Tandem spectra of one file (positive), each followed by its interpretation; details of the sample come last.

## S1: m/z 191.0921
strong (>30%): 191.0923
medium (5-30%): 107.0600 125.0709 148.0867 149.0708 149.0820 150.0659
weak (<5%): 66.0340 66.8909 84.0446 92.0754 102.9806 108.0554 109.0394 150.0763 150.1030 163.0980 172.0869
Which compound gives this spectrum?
Ion formula C9H11N4O+; adduct and structure open. Confidence 1.00. Retention 11.7 min.
Assigned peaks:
  66.0340: C4H4N+
  84.0446: C4H6NO+
  107.0600: C6H7N2+ loss of C3H4N2O
  108.0554: C5H6N3+ loss of C4H5NO
  109.0394: C5H5N2O+ loss of C4H6N2
  125.0709: C6H9N2O+ loss of C3H2N2
  148.0867: C8H10N3+ loss of HNCO
  149.0708: C8H9N2O+ loss of CH2N2
  149.0820: C7H9N4+ loss of C2H2O
  150.0659: C7H8N3O+ loss of C2H3N
  163.0980: C8H11N4+ loss of CO
  191.0923: precursor

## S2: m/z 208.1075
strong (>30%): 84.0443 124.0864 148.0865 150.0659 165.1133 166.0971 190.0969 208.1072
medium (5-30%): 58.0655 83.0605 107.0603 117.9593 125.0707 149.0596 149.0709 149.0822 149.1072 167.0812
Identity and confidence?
Ion formula C10H14N3O2+; adduct and structure open. Confidence 1.00. Retention 11.8 min.
Assigned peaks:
  58.0655: C3H8N+
  83.0605: C4H7N2+
  84.0443: C4H6NO+
  107.0603: C6H7N2+
  124.0864: C6H10N3+ loss of C4H4O2
  125.0707: C6H9N2O+ loss of C4H5NO
  148.0865: C8H10N3+ loss of C2H4O2
  149.0596: C9H9O2+ loss of CH5N3
  149.0709: C8H9N2O+ loss of C2H5NO
  149.1072: C9H13N2+ loss of CHNO2
  150.0659: C7H8N3O+ loss of C3H6O
  166.0971: C8H12N3O+ loss of C2H2O
  167.0812: C8H11N2O2+ loss of C2H3N
  190.0969: C10H12N3O+ loss of H2O
  208.1072: precursor

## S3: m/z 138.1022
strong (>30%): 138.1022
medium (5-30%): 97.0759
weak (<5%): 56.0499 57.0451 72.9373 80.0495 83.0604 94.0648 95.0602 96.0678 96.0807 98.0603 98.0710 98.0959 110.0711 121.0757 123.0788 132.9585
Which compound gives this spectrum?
Ion formula C7H12N3+; adduct and structure open. Confidence 1.00. Retention 11.8 min.
Assigned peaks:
  56.0499: C3H6N+ loss of C4H6N2
  57.0451: C2H5N2+ loss of C5H7N
  80.0495: C5H6N+ loss of C2H6N2
  83.0604: C4H7N2+ loss of C3H5N
  94.0648: C6H8N+ loss of CH4N2
  95.0602: C5H7N2+ loss of C2H5N
  96.0807: C6H10N+ loss of CH2N2
  97.0759: C5H9N2+ loss of C2H3N
  98.0710: C4H8N3+ loss of C3H4
  98.0959: C6H12N+ loss of CN2
  110.0711: C5H8N3+ loss of C2H4
  121.0757: C7H9N2+ loss of NH3
  138.1022: precursor

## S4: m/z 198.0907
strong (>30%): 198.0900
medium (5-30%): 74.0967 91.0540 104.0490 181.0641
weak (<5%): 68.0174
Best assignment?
Ion formula C13H12NO+; adduct and structure open. Confidence 0.99. Retention 11.7 min.
Assigned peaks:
  91.0540: C7H7+
  104.0490: C7H6N+ loss of C6H6O
  181.0641: C13H9O+ loss of NH3
  198.0900: precursor

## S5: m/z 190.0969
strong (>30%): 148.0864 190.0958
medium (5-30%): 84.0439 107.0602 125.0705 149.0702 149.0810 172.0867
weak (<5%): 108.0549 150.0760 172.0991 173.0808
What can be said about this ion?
Ion formula C10H12N3O+; adduct and structure open. Confidence 1.00. Retention 11.7 min.
Assigned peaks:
  84.0439: C4H6NO+
  107.0602: C6H7N2+ loss of C4H5NO
  108.0549: C5H6N3+ loss of C5H6O
  125.0705: C6H9N2O+ loss of C4H3N
  148.0864: C8H10N3+ loss of C2H2O
  149.0702: C8H9N2O+ loss of C2H3N
  172.0867: C10H10N3+ loss of H2O
  190.0958: precursor

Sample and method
Species: Mus musculus
Acquired on: Q Exactive
Strain: C57BL/6N
Latitude and longitude as deposited: 42.06 N, 87.67 W
Material: stool
Time: necropsy
Extract: methanol-water (1:1)
Treatment: BBS (control)
Method: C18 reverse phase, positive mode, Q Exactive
Sleep: ad libitum
Data set: ONR Primary - Stool
